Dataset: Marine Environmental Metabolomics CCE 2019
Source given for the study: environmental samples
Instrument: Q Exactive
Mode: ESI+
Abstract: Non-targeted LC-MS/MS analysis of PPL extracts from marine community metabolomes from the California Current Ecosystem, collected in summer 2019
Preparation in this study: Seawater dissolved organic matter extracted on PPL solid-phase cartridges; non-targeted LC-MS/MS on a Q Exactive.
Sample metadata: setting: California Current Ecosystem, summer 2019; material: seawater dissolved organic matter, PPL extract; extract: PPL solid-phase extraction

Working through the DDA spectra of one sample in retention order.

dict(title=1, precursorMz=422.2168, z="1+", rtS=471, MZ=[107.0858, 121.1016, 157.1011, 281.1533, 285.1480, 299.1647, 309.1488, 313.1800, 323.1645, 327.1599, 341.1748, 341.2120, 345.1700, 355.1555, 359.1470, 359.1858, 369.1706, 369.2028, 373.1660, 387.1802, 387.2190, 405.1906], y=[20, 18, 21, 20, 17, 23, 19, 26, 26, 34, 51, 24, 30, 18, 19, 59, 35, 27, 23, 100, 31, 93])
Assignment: Likely formula C22H28O7 ([M+NH4]+, ion C22H32NO7+).
Assigned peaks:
107.0858 = C8H11+
121.1016 = C9H13+
157.1011 = C12H13+
299.1647 = C19H23O3+
309.1488 = C20H21O3+
313.1800 = C20H25O3+
323.1645 = C21H23O3+
327.1599 = C20H23O4+
341.1748 = C21H25O4+
345.1700 = C20H25O5+
355.1555 = C21H23O5+
359.1858 = C21H27O5+
369.1706 = C22H25O5+
373.1660 = C21H25O6+
387.1802 = C22H27O6+

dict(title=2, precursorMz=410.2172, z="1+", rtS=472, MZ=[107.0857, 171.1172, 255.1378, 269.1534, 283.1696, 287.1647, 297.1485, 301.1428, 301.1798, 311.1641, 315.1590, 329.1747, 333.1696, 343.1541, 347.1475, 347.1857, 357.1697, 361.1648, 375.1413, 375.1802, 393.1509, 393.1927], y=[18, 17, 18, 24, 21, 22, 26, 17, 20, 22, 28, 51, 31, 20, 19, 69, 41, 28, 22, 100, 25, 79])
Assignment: Likely formula C21H28O7 ([M+NH4]+, ion C21H32NO7+).
Assigned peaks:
107.0857 = C8H11+
171.1172 = C13H15+
269.1534 = C18H21O2+
283.1696 = C19H23O2+
287.1647 = C18H23O3+
297.1485 = C19H21O3+
301.1798 = C19H25O3+
329.1747 = C20H25O4+
343.1541 = C20H23O5+
347.1857 = C20H27O5+
357.1697 = C21H25O5+
361.1648 = C20H25O6+
375.1802 = C21H27O6+
393.1927 = C21H29O7+

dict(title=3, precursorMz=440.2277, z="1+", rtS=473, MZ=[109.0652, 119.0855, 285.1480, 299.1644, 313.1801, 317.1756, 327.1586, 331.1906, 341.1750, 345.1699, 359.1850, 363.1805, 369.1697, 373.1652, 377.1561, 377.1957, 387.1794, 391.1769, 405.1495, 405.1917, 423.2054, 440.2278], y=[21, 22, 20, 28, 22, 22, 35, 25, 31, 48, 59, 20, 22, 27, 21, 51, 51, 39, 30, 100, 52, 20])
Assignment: Likely formula C22H30O8 ([M+NH4]+, ion C22H34NO8+).
Assigned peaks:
109.0652 = C7H9O+
119.0855 = C9H11+
299.1644 = C19H23O3+
313.1801 = C20H25O3+
317.1756 = C19H25O4+
331.1906 = C20H27O4+
341.1750 = C21H25O4+
345.1699 = C20H25O5+
363.1805 = C20H27O6+
369.1697 = C22H25O5+
373.1652 = C21H25O6+
391.1769 = C21H27O7+
405.1917 = C22H29O7+
440.2278 = C22H34NO8+ precursor

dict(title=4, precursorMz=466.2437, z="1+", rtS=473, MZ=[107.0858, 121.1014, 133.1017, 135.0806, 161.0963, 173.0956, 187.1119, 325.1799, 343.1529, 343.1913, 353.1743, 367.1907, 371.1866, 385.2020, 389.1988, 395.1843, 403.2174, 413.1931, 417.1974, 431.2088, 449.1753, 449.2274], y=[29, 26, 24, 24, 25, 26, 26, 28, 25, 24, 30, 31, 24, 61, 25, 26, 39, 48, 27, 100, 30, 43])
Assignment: Likely formula C24H32O8 ([M+NH4]+, ion C24H36NO8+).
Assigned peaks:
107.0858 = C8H11+
121.1014 = C9H13+
133.1017 = C10H13+
135.0806 = C9H11O+
161.0963 = C11H13O+
173.0956 = C12H13O+
187.1119 = C13H15O+
325.1799 = C21H25O3+
343.1913 = C21H27O4+
367.1907 = C23H27O4+
371.1866 = C22H27O5+
385.2020 = C23H29O5+
431.2088 = C24H31O7+

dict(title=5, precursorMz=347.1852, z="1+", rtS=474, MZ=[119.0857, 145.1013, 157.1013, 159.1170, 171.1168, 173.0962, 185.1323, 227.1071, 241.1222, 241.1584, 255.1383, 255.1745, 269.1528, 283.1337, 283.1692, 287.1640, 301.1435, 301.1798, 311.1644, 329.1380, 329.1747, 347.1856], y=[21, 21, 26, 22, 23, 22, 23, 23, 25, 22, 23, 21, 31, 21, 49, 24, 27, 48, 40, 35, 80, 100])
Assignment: The ion is C20H27O5+.
Assigned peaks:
119.0857 = C9H11+
145.1013 = C11H13+
157.1013 = C12H13+
159.1170 = C12H15+
171.1168 = C13H15+
173.0962 = C12H13O+
185.1323 = C14H17+
227.1071 = C15H15O2+
241.1222 = C16H17O2+
241.1584 = C17H21O+
255.1383 = C17H19O2+
255.1745 = C18H23O+
283.1337 = C18H19O3+
283.1692 = C19H23O2+
287.1640 = C18H23O3+
301.1435 = C18H21O4+
301.1798 = C19H25O3+
311.1644 = C20H23O3+
329.1747 = C20H25O4+
347.1856 = C20H27O5+ precursor

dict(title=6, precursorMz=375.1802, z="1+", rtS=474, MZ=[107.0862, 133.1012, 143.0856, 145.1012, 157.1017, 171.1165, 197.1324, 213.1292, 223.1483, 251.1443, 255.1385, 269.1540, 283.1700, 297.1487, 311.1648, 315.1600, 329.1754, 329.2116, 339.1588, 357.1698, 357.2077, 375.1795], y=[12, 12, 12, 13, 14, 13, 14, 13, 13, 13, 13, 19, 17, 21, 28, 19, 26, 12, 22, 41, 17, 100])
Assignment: The ion is C21H27O6+.
Assigned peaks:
107.0862 = C8H11+
133.1012 = C10H13+
143.0856 = C11H11+
145.1012 = C11H13+
157.1017 = C12H13+
171.1165 = C13H15+
197.1324 = C15H17+
223.1483 = C17H19+
251.1443 = C18H19O+
255.1385 = C17H19O2+
269.1540 = C18H21O2+
283.1700 = C19H23O2+
297.1487 = C19H21O3+
311.1648 = C20H23O3+
315.1600 = C19H23O4+
329.1754 = C20H25O4+
357.1698 = C21H25O5+
375.1795 = C21H27O6+ precursor

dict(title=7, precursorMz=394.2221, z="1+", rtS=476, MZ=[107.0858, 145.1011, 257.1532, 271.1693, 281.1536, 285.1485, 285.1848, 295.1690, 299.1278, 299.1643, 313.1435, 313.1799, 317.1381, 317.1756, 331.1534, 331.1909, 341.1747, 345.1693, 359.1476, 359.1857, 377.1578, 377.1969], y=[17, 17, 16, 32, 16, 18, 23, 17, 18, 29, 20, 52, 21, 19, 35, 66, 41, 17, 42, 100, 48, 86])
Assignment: Likely formula C21H28O6 ([M+NH4]+, ion C21H32NO6+).
Assigned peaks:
107.0858 = C8H11+
145.1011 = C11H13+
271.1693 = C18H23O2+
281.1536 = C19H21O2+
285.1485 = C18H21O3+
285.1848 = C19H25O2+
299.1278 = C18H19O4+
299.1643 = C19H23O3+
313.1435 = C19H21O4+
313.1799 = C20H25O3+
317.1756 = C19H25O4+
331.1909 = C20H27O4+
341.1747 = C21H25O4+
359.1857 = C21H27O5+
377.1969 = C21H29O6+

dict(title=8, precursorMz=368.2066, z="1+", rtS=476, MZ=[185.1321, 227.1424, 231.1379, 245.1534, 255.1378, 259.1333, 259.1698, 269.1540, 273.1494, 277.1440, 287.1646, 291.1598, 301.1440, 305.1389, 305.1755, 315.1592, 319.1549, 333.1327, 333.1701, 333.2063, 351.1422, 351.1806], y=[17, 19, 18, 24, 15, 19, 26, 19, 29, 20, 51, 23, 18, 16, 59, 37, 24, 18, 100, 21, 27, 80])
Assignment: Likely formula C19H26O6 ([M+NH4]+, ion C19H30NO6+).
Assigned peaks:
185.1321 = C14H17+
231.1379 = C15H19O2+
245.1534 = C16H21O2+
255.1378 = C17H19O2+
259.1333 = C16H19O3+
259.1698 = C17H23O2+
269.1540 = C18H21O2+
273.1494 = C17H21O3+
277.1440 = C16H21O4+
287.1646 = C18H23O3+
291.1598 = C17H23O4+
301.1440 = C18H21O4+
305.1389 = C17H21O5+
305.1755 = C18H25O4+
315.1592 = C19H23O4+
319.1549 = C18H23O5+
333.1701 = C19H25O5+
351.1806 = C19H27O6+

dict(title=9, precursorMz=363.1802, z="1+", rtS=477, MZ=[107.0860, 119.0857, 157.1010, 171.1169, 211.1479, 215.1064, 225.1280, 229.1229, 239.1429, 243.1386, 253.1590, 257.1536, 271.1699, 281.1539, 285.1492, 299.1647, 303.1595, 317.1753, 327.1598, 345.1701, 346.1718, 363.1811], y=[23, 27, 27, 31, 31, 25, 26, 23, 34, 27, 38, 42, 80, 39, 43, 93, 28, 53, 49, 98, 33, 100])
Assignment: The ion is C20H27O6+.
Assigned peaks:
107.0860 = C8H11+
119.0857 = C9H11+
157.1010 = C12H13+
171.1169 = C13H15+
211.1479 = C16H19+
215.1064 = C14H15O2+
225.1280 = C16H17O+
229.1229 = C15H17O2+
239.1429 = C17H19O+
243.1386 = C16H19O2+
253.1590 = C18H21O+
257.1536 = C17H21O2+
271.1699 = C18H23O2+
281.1539 = C19H21O2+
285.1492 = C18H21O3+
299.1647 = C19H23O3+
303.1595 = C18H23O4+
317.1753 = C19H25O4+
327.1598 = C20H23O4+
345.1701 = C20H25O5+
363.1811 = C20H27O6+ precursor

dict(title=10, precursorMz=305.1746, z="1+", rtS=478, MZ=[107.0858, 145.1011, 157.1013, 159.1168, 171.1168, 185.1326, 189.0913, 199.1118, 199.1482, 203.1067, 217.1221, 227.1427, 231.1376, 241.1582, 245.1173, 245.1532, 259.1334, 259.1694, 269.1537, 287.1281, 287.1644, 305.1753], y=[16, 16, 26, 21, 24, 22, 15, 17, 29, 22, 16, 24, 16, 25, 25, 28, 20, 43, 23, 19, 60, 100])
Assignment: The ion is C18H25O4+.
Assigned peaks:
107.0858 = C8H11+
145.1011 = C11H13+
157.1013 = C12H13+
159.1168 = C12H15+
171.1168 = C13H15+
185.1326 = C14H17+
189.0913 = C12H13O2+
199.1118 = C14H15O+
199.1482 = C15H19+
203.1067 = C13H15O2+
217.1221 = C14H17O2+
227.1427 = C16H19O+
245.1173 = C15H17O3+
259.1334 = C16H19O3+
259.1694 = C17H23O2+
269.1537 = C18H21O2+
287.1644 = C18H23O3+
305.1753 = C18H25O4+ precursor

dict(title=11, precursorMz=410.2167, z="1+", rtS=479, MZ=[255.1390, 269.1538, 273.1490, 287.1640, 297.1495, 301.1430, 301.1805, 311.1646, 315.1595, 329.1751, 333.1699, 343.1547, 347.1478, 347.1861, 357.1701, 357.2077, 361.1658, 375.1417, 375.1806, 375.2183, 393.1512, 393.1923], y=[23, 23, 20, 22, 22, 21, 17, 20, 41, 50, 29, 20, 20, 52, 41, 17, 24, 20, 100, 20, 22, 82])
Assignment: Likely formula C21H28O7 ([M+NH4]+, ion C21H32NO7+).
Assigned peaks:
269.1538 = C18H21O2+
273.1490 = C17H21O3+
287.1640 = C18H23O3+
297.1495 = C19H21O3+
301.1805 = C19H25O3+
311.1646 = C20H23O3+
315.1595 = C19H23O4+
329.1751 = C20H25O4+
333.1699 = C19H25O5+
343.1547 = C20H23O5+
347.1861 = C20H27O5+
357.1701 = C21H25O5+
361.1658 = C20H25O6+
375.1806 = C21H27O6+
393.1923 = C21H29O7+

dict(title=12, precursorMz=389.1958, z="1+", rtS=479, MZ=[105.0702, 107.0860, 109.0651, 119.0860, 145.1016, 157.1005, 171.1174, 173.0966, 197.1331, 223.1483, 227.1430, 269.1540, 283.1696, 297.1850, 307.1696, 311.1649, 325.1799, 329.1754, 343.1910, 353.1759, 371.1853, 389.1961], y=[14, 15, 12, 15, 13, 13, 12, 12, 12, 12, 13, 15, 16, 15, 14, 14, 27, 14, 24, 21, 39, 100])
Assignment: The ion is C22H29O6+.
Assigned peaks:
105.0702 = C8H9+
107.0860 = C8H11+
109.0651 = C7H9O+
119.0860 = C9H11+
145.1016 = C11H13+
171.1174 = C13H15+
173.0966 = C12H13O+
197.1331 = C15H17+
223.1483 = C17H19+
227.1430 = C16H19O+
269.1540 = C18H21O2+
283.1696 = C19H23O2+
297.1850 = C20H25O2+
307.1696 = C21H23O2+
311.1649 = C20H23O3+
325.1799 = C21H25O3+
329.1754 = C20H25O4+
343.1910 = C21H27O4+
353.1759 = C22H25O4+
371.1853 = C22H27O5+
389.1961 = C22H29O6+ precursor

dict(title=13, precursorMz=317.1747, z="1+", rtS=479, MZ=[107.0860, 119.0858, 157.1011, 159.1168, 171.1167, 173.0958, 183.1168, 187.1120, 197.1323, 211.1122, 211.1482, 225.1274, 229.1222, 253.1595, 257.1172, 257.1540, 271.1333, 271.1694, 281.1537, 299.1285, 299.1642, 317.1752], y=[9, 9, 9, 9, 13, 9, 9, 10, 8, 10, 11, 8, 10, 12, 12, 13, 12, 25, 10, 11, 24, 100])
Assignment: The ion is C19H25O4+.
Assigned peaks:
107.0860 = C8H11+
119.0858 = C9H11+
157.1011 = C12H13+
159.1168 = C12H15+
171.1167 = C13H15+
173.0958 = C12H13O+
183.1168 = C14H15+
187.1120 = C13H15O+
197.1323 = C15H17+
211.1122 = C15H15O+
211.1482 = C16H19+
225.1274 = C16H17O+
229.1222 = C15H17O2+
253.1595 = C18H21O+
257.1172 = C16H17O3+
257.1540 = C17H21O2+
271.1333 = C17H19O3+
271.1694 = C18H23O2+
281.1537 = C19H21O2+
299.1642 = C19H23O3+
317.1752 = C19H25O4+ precursor

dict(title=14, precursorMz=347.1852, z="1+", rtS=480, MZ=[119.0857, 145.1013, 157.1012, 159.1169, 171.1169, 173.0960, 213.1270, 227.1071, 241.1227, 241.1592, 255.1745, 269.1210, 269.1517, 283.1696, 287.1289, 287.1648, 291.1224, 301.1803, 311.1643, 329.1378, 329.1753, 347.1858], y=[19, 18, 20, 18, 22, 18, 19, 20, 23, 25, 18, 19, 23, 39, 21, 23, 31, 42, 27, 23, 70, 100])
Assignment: The ion is C20H27O5+.
Assigned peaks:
119.0857 = C9H11+
145.1013 = C11H13+
157.1012 = C12H13+
159.1169 = C12H15+
171.1169 = C13H15+
173.0960 = C12H13O+
213.1270 = C15H17O+
227.1071 = C15H15O2+
241.1227 = C16H17O2+
241.1592 = C17H21O+
255.1745 = C18H23O+
283.1696 = C19H23O2+
287.1289 = C17H19O4+
287.1648 = C18H23O3+
301.1803 = C19H25O3+
311.1643 = C20H23O3+
329.1753 = C20H25O4+
347.1858 = C20H27O5+ precursor

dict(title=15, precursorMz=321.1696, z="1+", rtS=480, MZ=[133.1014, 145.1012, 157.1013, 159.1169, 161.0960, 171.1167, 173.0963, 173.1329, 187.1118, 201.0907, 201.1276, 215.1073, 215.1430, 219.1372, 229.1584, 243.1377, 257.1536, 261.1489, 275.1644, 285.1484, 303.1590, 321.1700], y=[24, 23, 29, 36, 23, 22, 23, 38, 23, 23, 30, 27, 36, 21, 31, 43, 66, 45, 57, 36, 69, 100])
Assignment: Likely formula C18H24O5 ([M+H]+, ion C18H25O5+).
Assigned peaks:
133.1014 = C10H13+
145.1012 = C11H13+
157.1013 = C12H13+
159.1169 = C12H15+
161.0960 = C11H13O+
171.1167 = C13H15+
173.0963 = C12H13O+
173.1329 = C13H17+
187.1118 = C13H15O+
201.0907 = C13H13O2+
201.1276 = C14H17O+
215.1073 = C14H15O2+
215.1430 = C15H19O+
229.1584 = C16H21O+
243.1377 = C16H19O2+
257.1536 = C17H21O2+
261.1489 = C16H21O3+
275.1644 = C17H23O3+
285.1484 = C18H21O3+
303.1590 = C18H23O4+
321.1700 = C18H25O5+ precursor

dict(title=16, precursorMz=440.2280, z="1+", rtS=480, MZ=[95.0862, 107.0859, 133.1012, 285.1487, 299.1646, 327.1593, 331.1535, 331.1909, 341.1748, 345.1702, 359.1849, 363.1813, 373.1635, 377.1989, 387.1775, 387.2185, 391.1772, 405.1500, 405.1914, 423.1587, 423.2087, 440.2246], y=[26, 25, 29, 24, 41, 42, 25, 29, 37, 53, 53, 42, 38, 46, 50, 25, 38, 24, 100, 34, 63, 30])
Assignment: Likely formula C22H30O8 ([M+NH4]+, ion C22H34NO8+).
Assigned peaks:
95.0862 = C7H11+
107.0859 = C8H11+
133.1012 = C10H13+
299.1646 = C19H23O3+
327.1593 = C20H23O4+
331.1909 = C20H27O4+
341.1748 = C21H25O4+
345.1702 = C20H25O5+
363.1813 = C20H27O6+
391.1772 = C21H27O7+
405.1914 = C22H29O7+
440.2246 = C22H34NO8+ precursor

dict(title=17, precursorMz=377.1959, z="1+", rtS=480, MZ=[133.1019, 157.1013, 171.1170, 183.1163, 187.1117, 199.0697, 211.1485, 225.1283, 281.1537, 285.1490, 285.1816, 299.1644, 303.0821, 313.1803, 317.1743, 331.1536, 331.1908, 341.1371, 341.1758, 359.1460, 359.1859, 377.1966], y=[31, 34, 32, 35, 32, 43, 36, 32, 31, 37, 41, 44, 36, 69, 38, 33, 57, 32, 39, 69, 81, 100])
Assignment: Likely formula C21H28O6 ([M+H]+, ion C21H29O6+).
Assigned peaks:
133.1019 = C10H13+
157.1013 = C12H13+
171.1170 = C13H15+
187.1117 = C13H15O+
211.1485 = C16H19+
225.1283 = C16H17O+
281.1537 = C19H21O2+
285.1490 = C18H21O3+
299.1644 = C19H23O3+
313.1803 = C20H25O3+
331.1908 = C20H27O4+
341.1758 = C21H25O4+
359.1859 = C21H27O5+
377.1966 = C21H29O6+ precursor

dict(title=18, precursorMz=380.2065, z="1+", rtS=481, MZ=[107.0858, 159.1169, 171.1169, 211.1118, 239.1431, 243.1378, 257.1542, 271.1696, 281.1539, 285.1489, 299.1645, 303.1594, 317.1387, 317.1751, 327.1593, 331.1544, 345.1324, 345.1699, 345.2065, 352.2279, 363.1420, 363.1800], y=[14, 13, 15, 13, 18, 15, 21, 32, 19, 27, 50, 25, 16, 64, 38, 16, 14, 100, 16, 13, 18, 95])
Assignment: Likely formula C20H26O6 ([M+NH4]+, ion C20H30NO6+).
Assigned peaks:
107.0858 = C8H11+
159.1169 = C12H15+
171.1169 = C13H15+
239.1431 = C17H19O+
243.1378 = C16H19O2+
257.1542 = C17H21O2+
271.1696 = C18H23O2+
281.1539 = C19H21O2+
285.1489 = C18H21O3+
299.1645 = C19H23O3+
303.1594 = C18H23O4+
317.1387 = C18H21O5+
317.1751 = C19H25O4+
327.1593 = C20H23O4+
331.1544 = C19H23O5+
345.1699 = C20H25O5+

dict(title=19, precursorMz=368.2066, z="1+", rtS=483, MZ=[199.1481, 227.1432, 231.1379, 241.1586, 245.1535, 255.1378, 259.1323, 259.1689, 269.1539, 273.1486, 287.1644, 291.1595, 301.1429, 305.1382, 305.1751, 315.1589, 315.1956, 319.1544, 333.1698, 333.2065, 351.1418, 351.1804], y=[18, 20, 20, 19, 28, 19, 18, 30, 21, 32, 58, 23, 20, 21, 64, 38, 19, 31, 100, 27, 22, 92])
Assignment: Likely formula C19H26O6 ([M+NH4]+, ion C19H30NO6+).
Assigned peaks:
199.1481 = C15H19+
227.1432 = C16H19O+
231.1379 = C15H19O2+
241.1586 = C17H21O+
245.1535 = C16H21O2+
255.1378 = C17H19O2+
269.1539 = C18H21O2+
273.1486 = C17H21O3+
287.1644 = C18H23O3+
291.1595 = C17H23O4+
305.1751 = C18H25O4+
319.1544 = C18H23O5+
333.1698 = C19H25O5+
351.1804 = C19H27O6+

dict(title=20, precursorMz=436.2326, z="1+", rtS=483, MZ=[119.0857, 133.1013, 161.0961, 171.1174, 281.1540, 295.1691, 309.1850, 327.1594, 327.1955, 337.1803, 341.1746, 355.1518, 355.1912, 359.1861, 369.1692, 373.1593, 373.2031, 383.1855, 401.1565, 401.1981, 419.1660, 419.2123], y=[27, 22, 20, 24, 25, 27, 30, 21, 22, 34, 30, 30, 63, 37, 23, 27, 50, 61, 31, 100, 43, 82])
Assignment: Likely formula C23H30O7 ([M+NH4]+, ion C23H34NO7+).
Assigned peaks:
119.0857 = C9H11+
133.1013 = C10H13+
161.0961 = C11H13O+
171.1174 = C13H15+
309.1850 = C21H25O2+
327.1594 = C20H23O4+
327.1955 = C21H27O3+
337.1803 = C22H25O3+
355.1912 = C22H27O4+
359.1861 = C21H27O5+
373.2031 = C22H29O5+
383.1855 = C23H27O5+
401.1981 = C23H29O6+

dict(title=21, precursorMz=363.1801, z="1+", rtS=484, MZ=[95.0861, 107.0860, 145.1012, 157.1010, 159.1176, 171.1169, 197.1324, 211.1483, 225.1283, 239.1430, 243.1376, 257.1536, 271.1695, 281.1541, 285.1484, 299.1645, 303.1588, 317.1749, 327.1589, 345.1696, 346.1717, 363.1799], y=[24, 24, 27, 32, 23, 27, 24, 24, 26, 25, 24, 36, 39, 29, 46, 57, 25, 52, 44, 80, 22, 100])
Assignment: The ion is C20H27O6+.
Assigned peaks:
95.0861 = C7H11+
107.0860 = C8H11+
145.1012 = C11H13+
157.1010 = C12H13+
159.1176 = C12H15+
171.1169 = C13H15+
197.1324 = C15H17+
211.1483 = C16H19+
225.1283 = C16H17O+
239.1430 = C17H19O+
257.1536 = C17H21O2+
271.1695 = C18H23O2+
281.1541 = C19H21O2+
285.1484 = C18H21O3+
299.1645 = C19H23O3+
317.1749 = C19H25O4+
345.1696 = C20H25O5+
363.1799 = C20H27O6+ precursor

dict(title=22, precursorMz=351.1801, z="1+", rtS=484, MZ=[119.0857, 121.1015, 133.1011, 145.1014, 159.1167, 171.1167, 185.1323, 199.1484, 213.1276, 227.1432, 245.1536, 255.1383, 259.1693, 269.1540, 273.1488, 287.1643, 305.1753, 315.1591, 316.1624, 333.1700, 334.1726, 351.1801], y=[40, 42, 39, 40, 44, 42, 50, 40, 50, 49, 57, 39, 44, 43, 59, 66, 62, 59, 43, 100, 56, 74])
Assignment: The ion is C19H27O6+.
Assigned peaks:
119.0857 = C9H11+
121.1015 = C9H13+
133.1011 = C10H13+
145.1014 = C11H13+
159.1167 = C12H15+
171.1167 = C13H15+
185.1323 = C14H17+
199.1484 = C15H19+
213.1276 = C15H17O+
227.1432 = C16H19O+
245.1536 = C16H21O2+
255.1383 = C17H19O2+
259.1693 = C17H23O2+
269.1540 = C18H21O2+
273.1488 = C17H21O3+
287.1643 = C18H23O3+
305.1753 = C18H25O4+
315.1591 = C19H23O4+
333.1700 = C19H25O5+
351.1801 = C19H27O6+ precursor

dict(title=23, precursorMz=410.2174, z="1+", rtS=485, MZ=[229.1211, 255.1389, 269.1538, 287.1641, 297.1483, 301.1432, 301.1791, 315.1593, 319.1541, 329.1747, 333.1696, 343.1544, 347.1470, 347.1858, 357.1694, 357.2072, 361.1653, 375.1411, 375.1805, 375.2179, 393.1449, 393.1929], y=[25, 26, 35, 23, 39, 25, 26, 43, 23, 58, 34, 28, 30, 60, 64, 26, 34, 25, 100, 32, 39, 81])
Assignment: Likely formula C21H28O7 ([M+NH4]+, ion C21H32NO7+).
Assigned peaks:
269.1538 = C18H21O2+
287.1641 = C18H23O3+
315.1593 = C19H23O4+
319.1541 = C18H23O5+
329.1747 = C20H25O4+
343.1544 = C20H23O5+
347.1858 = C20H27O5+
361.1653 = C20H25O6+
375.1805 = C21H27O6+
393.1929 = C21H29O7+

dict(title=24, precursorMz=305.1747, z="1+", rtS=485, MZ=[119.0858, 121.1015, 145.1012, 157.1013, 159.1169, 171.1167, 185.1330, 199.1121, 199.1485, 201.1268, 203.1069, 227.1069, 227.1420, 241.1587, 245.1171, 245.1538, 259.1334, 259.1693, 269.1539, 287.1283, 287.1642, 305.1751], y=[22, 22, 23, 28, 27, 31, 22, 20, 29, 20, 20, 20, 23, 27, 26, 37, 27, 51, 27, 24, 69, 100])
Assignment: The ion is C18H25O4+.
Assigned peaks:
119.0858 = C9H11+
121.1015 = C9H13+
145.1012 = C11H13+
157.1013 = C12H13+
159.1169 = C12H15+
171.1167 = C13H15+
185.1330 = C14H17+
199.1121 = C14H15O+
199.1485 = C15H19+
203.1069 = C13H15O2+
227.1069 = C15H15O2+
241.1587 = C17H21O+
245.1171 = C15H17O3+
245.1538 = C16H21O2+
259.1334 = C16H19O3+
259.1693 = C17H23O2+
269.1539 = C18H21O2+
287.1642 = C18H23O3+
305.1751 = C18H25O4+ precursor

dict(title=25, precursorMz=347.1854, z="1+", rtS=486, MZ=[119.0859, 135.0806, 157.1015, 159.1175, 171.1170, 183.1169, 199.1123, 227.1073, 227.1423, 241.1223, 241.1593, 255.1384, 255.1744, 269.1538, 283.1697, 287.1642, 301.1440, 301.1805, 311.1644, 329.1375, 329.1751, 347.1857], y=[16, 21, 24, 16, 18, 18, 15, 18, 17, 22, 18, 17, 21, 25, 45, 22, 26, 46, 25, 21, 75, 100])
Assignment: The ion is C20H27O5+.
Assigned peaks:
119.0859 = C9H11+
135.0806 = C9H11O+
157.1015 = C12H13+
159.1175 = C12H15+
171.1170 = C13H15+
183.1169 = C14H15+
199.1123 = C14H15O+
227.1073 = C15H15O2+
241.1223 = C16H17O2+
241.1593 = C17H21O+
255.1384 = C17H19O2+
255.1744 = C18H23O+
269.1538 = C18H21O2+
283.1697 = C19H23O2+
287.1642 = C18H23O3+
301.1440 = C18H21O4+
301.1805 = C19H25O3+
311.1644 = C20H23O3+
329.1751 = C20H25O4+
347.1857 = C20H27O5+ precursor
